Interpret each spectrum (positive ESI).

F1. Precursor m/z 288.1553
{70.0660, 0.05}(C4H8N+) {84.0815, 0.13}(C5H10N+) {85.0292, 0.07}(C4H5O2+) {100.0762, 0.20}(C5H10NO+ (loss of C7H12N2O4)) {102.1282, 0.07}(C6H16N+ (loss of C6H6N2O5)) {117.1027, 0.22}(C5H13N2O+ (loss of C7H9NO4)) {126.0917, 1.00}(C7H12NO+ (loss of C5H10N2O4)) {127.0952, 0.07} {140.0707, 0.06}(C7H10NO2+ (loss of C5H12N2O3)) {144.0659, 0.07}(C6H10NO3+ (loss of C6H12N2O2)) {161.0710, 0.14}(C9H9N2O+ (loss of C3H13NO4)) {170.0386, 0.07} {191.0816, 0.10}(C10H11N2O2+ (loss of C2H11NO3)) {209.0921, 0.09}(C10H13N2O3+ (loss of C2H9NO2)) {213.1237, 0.05}(C10H17N2O3+ (loss of C2H5NO2)) {221.0923, 0.08}(C11H13N2O3+ (loss of CH9NO2)) {269.1131, 0.08} {270.0952, 0.05}
Annotation: Likely formula C12H21N3O5 ([M+H]+, ion C12H22N3O5+). Likely class: Carboxylic acids and derivatives. (p = 0.96). RT 1.9 min.

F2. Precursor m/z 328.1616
{70.0659, 0.21}(C4H8N+) {116.0710, 0.15}(C5H10NO2+) {139.0868, 0.19}(C7H11N2O+ (loss of C6H11N3O4)) {171.0878, 0.24}(C6H11N4O2+ (loss of C7H11NO3)) {206.0930, 0.14}(C10H12N3O2+ (loss of C3H10N2O3)) {222.1356, 0.20}(C10H16N5O+ (loss of C3H6O4)) {223.1192, 1.00}(C10H15N4O2+ (loss of C3H7NO3)) {224.1228, 0.13} {240.1457, 0.81}(C10H18N5O2+ (loss of C3H4O3)) {241.1275, 0.10} {265.1297, 0.34}(C12H17N4O3+ (loss of CH5NO2)) {268.1296, 0.17}(C12H18N3O4+ (loss of CH4N2O)) {269.1256, 0.07}(C11H17N4O4+ (loss of C2H5NO)) {282.1564, 0.62}(C12H20N5O3+ (loss of CH2O2)) {283.1366, 0.19} {286.1510, 0.23}(C11H20N5O4+ (loss of C2H2O)) {311.1342, 0.14} {326.3783, 0.07}
Annotation: Likely formula C13H21N5O5 ([M+H]+, ion C13H22N5O5+). (p = 0.96). RT 1.9 min.

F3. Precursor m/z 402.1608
{69.0343, 0.12}(C4H5O+) {70.0659, 0.17} {81.0342, 0.12}(C5H5O+) {84.0815, 0.16} {85.0291, 0.55}(C4H5O2+) {97.0290, 0.38}(C5H5O2+) {109.0289, 0.43}(C6H5O2+) {126.0916, 1.00} {127.0392, 0.89}(C6H7O3+) {145.0498, 0.45}(C6H9O4+) {169.0497, 0.13}(C8H9O4+) {187.0602, 0.69}(C8H11O5+) {192.0655, 0.11}(C10H10NO3+) {205.0709, 0.55}(C8H13O6+ (loss of C6H15NO6)) {259.0925, 0.12} {276.0827, 0.14} {283.2629, 0.11} {311.2943, 0.10}
Annotation: Ion formula C14H28NO12+; adduct and structure open. (p = 0.99). RT 1.9 min.

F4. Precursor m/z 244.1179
{84.0451, 0.26}(C4H6NO+ (loss of C7H12O4)) {97.0288, 0.09}(C5H5O2+ (loss of C6H13NO3)) {100.0762, 0.33}(C5H10NO+ (loss of C6H8O4)) {112.0761, 0.23}(C6H10NO+ (loss of C5H8O4)) {124.0396, 0.11}(C6H6NO2+ (loss of C5H12O3)) {130.0500, 0.11}(C5H8NO3+ (loss of C6H10O2)) {133.0608, 0.11} {140.0707, 0.15}(C7H10NO2+ (loss of C4H8O3)) {143.0815, 0.09} {165.1026, 0.09} {181.0610, 0.11} {196.0969, 0.19}(C10H14NO3+ (loss of CH4O2)) {208.0970, 0.67}(C11H14NO3+ (loss of 2 H2O)) {209.0561, 0.17} {226.1074, 0.43}(C11H16NO4+ (loss of H2O)) {227.0661, 0.12} {227.1386, 0.14} {244.1180, 1.00}(C11H18NO5+ precursor)
Annotation: Ion formula C11H18NO5+; adduct and structure open. (p = 0.93). RT 1.9 min.

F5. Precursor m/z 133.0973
{60.0453, 0.17}(C2H6NO+ (loss of C3H7NO)) {62.0609, 0.64}(C2H8NO+ (loss of C3H5NO)) {71.0500, 0.27}(C4H7O+ (loss of CH6N2O)) {72.0452, 0.16}(C3H6NO+ (loss of C2H7NO)) {73.0656, 0.16}(C4H9O+ (loss of CH4N2O)) {74.0244, 0.22}(C2H4NO2+ (loss of C3H9N)) {85.0403, 0.27}(C3H5N2O+ (loss of C2H8O)) {86.0607, 1.00}(C4H8NO+ (loss of CH5NO)) {88.0049, 0.31} {88.0222, 0.26} {89.0026, 0.14} {90.0556, 0.18}(C3H8NO2+ (loss of C2H5N)) {98.0606, 0.15}(C5H8NO+ (loss of H2O + NH3)) {114.0553, 0.14} {115.0870, 0.93}(C5H11N2O+ (loss of H2O)) {116.0709, 0.52}(C5H10NO2+ (loss of NH3)) {131.1628, 0.14} {133.0970, 0.16}(C5H13N2O2+ precursor)
Annotation: Likely formula C5H12N2O2 ([M+H]+, ion C5H13N2O2+). (p = 0.91). RT 1.9 min.
Structure candidates for C5H12N2O2 [M+H]+, most likely first: 0.21 2-aminoethyl 3-aminopropanoate, NCCOC(=O)CCN; 0.79 none of these

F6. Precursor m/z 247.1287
{58.0661, 0.21}(C3H8N+ (loss of C7H11NO5)) {70.0659, 0.18}(C4H8N+ (loss of C6H11NO5)) {76.0764, 0.39}(C3H10NO+ (loss of C7H9NO4)) {84.0450, 0.11}(C4H6NO+ (loss of C6H13NO4)) {102.0555, 0.09}(C4H8NO2+ (loss of C6H11NO3)) {124.0397, 0.09}(C6H6NO2+ (loss of C4H13NO3)) {124.0759, 0.23}(C7H10NO+ (loss of C3H9NO4)) {128.0709, 0.11}(C6H10NO2+ (loss of C4H9NO3)) {130.0501, 0.66}(C5H8NO3+ (loss of C5H11NO2)) {141.1024, 0.12}(C7H13N2O+ (loss of C3H6O4)) {142.0865, 1.00}(C7H12NO2+ (loss of C3H7NO3)) {187.1079, 0.27}(C8H15N2O3+ (loss of C2H4O2)) {188.0919, 0.12}(C8H14NO4+ (loss of C2H5NO)) {205.1191, 0.12}(C8H17N2O4+ (loss of C2H2O)) {211.1083, 0.12}(C10H15N2O3+ (loss of 2 H2O)) {212.0923, 0.14}(C10H14NO4+ (loss of H2O + NH3)) {229.1183, 0.19}(C10H17N2O4+ (loss of H2O)) {230.1024, 0.40}(C10H16NO5+ (loss of NH3))
Annotation: Likely formula C10H18N2O5 ([M+H]+, ion C10H19N2O5+). Likely class: Carboxylic acids and derivatives. (p = 0.98). RT 1.9 min.

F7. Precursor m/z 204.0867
{60.0453, 0.15}(C2H6NO+ (loss of C6H8O4)) {70.0659, 0.09}(C4H8N+ (loss of C4H6O5)) {84.0451, 0.10}(C4H6NO+ (loss of C4H8O4)) {85.0291, 0.16}(C4H5O2+ (loss of C4H9NO3)) {97.0289, 0.19}(C5H5O2+ (loss of C3H9NO3)) {98.0606, 0.12}(C5H8NO+ (loss of C3H6O4)) {104.1075, 0.16}(C5H14NO+ (loss of C3O4)) {126.0552, 0.41}(C6H8NO2+ (loss of C2H6O3)) {127.0391, 0.09}(C6H7O3+ (loss of C2H7NO2)) {138.0551, 1.00}(C7H8NO2+ (loss of CH6O3)) {139.0586, 0.08} {144.0657, 0.47}(C6H10NO3+ (loss of C2H4O2)) {161.1285, 0.11} {162.0763, 0.10}(C6H12NO4+ (loss of C2H2O)) {168.0657, 0.18}(C8H10NO3+ (loss of 2 H2O)) {186.0764, 0.13}(C8H12NO4+ (loss of H2O)) {188.0919, 0.69} {204.0869, 0.20}(C8H14NO5+ precursor)
Annotation: Ion formula C8H14NO5+; adduct and structure open. (p = 1.00). RT 1.9 min.

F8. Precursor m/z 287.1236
{84.0815, 0.13}(C5H10N+) {85.0291, 0.10}(C4H5O2+) {100.0763, 0.21}(C5H10NO+ (loss of C7H9NO5)) {117.1026, 0.18}(C5H13N2O+ (loss of C7H6O5)) {126.0916, 1.00}(C7H12NO+ (loss of C5H7NO5)) {138.0298, 0.06} {145.0494, 0.06}(C6H9O4+ (loss of C6H10N2O2)) {161.0711, 0.20}(C9H9N2O+ (loss of C3H10O5)) {183.1132, 0.13}(C9H15N2O2+ (loss of C3H4O4)) {191.0817, 0.21}(C10H11N2O2+ (loss of C2H8O4)) {195.0404, 0.07} {209.0923, 0.26}(C10H13N2O3+ (loss of C2H6O3)) {221.0923, 0.12}(C11H13N2O3+ (loss of CH6O3)) {227.1029, 0.07}(C10H15N2O4+ (loss of C2H4O2)) {233.0922, 0.13}(C12H13N2O3+ (loss of 3 H2O)) {251.1026, 0.13}(C12H15N2O4+ (loss of 2 H2O)) {269.1135, 0.25}(C12H17N2O5+ (loss of H2O)) {287.1239, 0.54}(C12H19N2O6+ precursor)
Annotation: Ion formula probably C12H19N2O6+. (p = 0.63). RT 2.0 min.

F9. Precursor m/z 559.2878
{57.0707, 0.05}(C4H9+) {69.0707, 0.04} {71.0863, 0.04}(C5H11+) {81.0706, 0.05}(C6H9+) {83.0862, 0.04} {95.0861, 0.07}(C7H11+) {97.1018, 0.04} {98.9847, 0.05}(H4O4P+) {109.1016, 0.04}(C8H13+) {111.1173, 0.03} {123.1172, 0.03} {147.0587, 0.07} {155.0105, 0.27}(C3H8O5P+) {266.1071, 0.04} {268.0772, 0.06} {297.1220, 0.05} {299.2581, 1.00}(C18H35O3+) {300.2615, 0.17}
Annotation: Ion formula C24H48O12P+; adduct and structure open. Likely class: Glycerophospholipids. (p = 0.99). RT 2.0 min.

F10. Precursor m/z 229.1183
{70.0659, 0.16}(C4H8N+ (loss of C6H9NO4)) {74.0973, 0.29}(C4H12N+ (loss of C6H5NO4)) {86.0607, 0.53}(C4H8NO+ (loss of C6H9NO3)) {98.0606, 0.59}(C5H8NO+ (loss of C5H9NO3)) {100.1126, 0.36}(C6H14N+ (loss of C4H3NO4)) {139.0868, 0.16}(C7H11N2O+ (loss of C3H6O3)) {151.0868, 0.86}(C8H11N2O+ (loss of C2H6O3)) {175.0868, 0.15}(C10H11N2O+ (loss of 3 H2O)) {182.0815, 0.34}(C9H12NO3+ (loss of CH5NO)) {191.1183, 0.23} {193.0975, 0.69}(C10H13N2O2+ (loss of 2 H2O)) {194.0816, 1.00}(C10H12NO3+ (loss of H2O + NH3)) {209.1289, 0.16} {211.1084, 0.41}(C10H15N2O3+ (loss of H2O)) {212.0919, 0.79}(C10H14NO4+ (loss of NH3)) {227.1394, 0.45} {227.1748, 0.22} {229.1186, 0.94}(C10H17N2O4+ precursor)
Annotation: Ion formula C10H17N2O4+; adduct and structure open. (p = 0.96). RT 2.1 min.

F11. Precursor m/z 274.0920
{70.0659, 0.36}(C4H8N+) {84.0451, 0.15}(C4H6NO+ (loss of C7H10O6)) {96.0450, 0.15}(C5H6NO+ (loss of C6H10O6)) {97.0290, 0.60}(C5H5O2+ (loss of C6H11NO5)) {98.0604, 0.14}(C5H8NO+ (loss of C6H8O6)) {101.0715, 0.12} {114.0554, 0.16}(C5H8NO2+ (loss of C6H8O5)) {115.0870, 0.16} {116.0710, 0.23}(C5H10NO2+ (loss of C6H6O5)) {130.0501, 1.00}(C5H8NO3+ (loss of C6H8O4)) {138.0553, 0.16}(C7H8NO2+ (loss of C4H8O5)) {141.0659, 0.38} {142.0502, 0.21}(C6H8NO3+ (loss of C5H8O4)) {173.0925, 0.20} {192.0657, 0.14}(C10H10NO3+ (loss of CH6O4)) {211.1443, 0.17} {226.0710, 0.13}(C10H12NO5+ (loss of CH4O2)) {238.0713, 0.41}(C11H12NO5+ (loss of 2 H2O))
Annotation: Ion formula C11H16NO7+; adduct and structure open. (p = 0.90). RT 2.1 min.

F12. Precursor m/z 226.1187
{70.0653, 0.25}(C4H8N+ (loss of C6H8N2O3)) {84.0451, 0.10}(C4H6NO+ (loss of C6H10N2O2)) {100.1126, 0.32}(C6H14N+ (loss of C4H2N2O3)) {116.0710, 0.09}(C5H10NO2+ (loss of C5H6N2O)) {130.0503, 0.02} {137.1075, 0.04} {149.1076, 0.11}(C9H13N2+ (loss of CH3NO3)) {163.1234, 0.04} {165.1025, 0.04}(C9H13N2O+ (loss of CH3NO2)) {179.0455, 0.05} {181.0973, 0.30}(C9H13N2O2+ (loss of CH3NO)) {182.1016, 0.03} {191.1180, 0.17} {208.0968, 0.06} {209.0924, 1.00}(C10H13N2O3+ (loss of NH3)) {209.1266, 0.15} {209.1648, 0.14} {210.0957, 0.11}
Annotation: Likely formula C10H15N3O3 ([M+H]+, ion C10H16N3O3+). Likely class: Carboxylic acids and derivatives. (p = 0.85). RT 2.1 min.

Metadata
Species: Streptomyces nojiriensis
Instrument: Q Exactive HF
Study design: Culture extracts of Streptomyces nojiriensis JCM 3382 were profiled by LC-MS/MS and GNPS molecular networking to detect secondary metabolites such as nojirimycin, tambromycins, setomimycin and linearmycins. The three runs are replicate extracts of one strain with no comparison groups.
Genotype: wild type
Material: culture extract
Genome: CP071139
Strain: JCM 3382
Project: LC-MS/MS analaysis of Streptomyces nojiriensis JCM 3382 for secondary metabolite screening
Tags: Streptomyces nojiriensis JCM 3382, antibiotics, nojirimycin, biosynthetic gene cluster, secondary metabolism, comparative genomics
MassIVE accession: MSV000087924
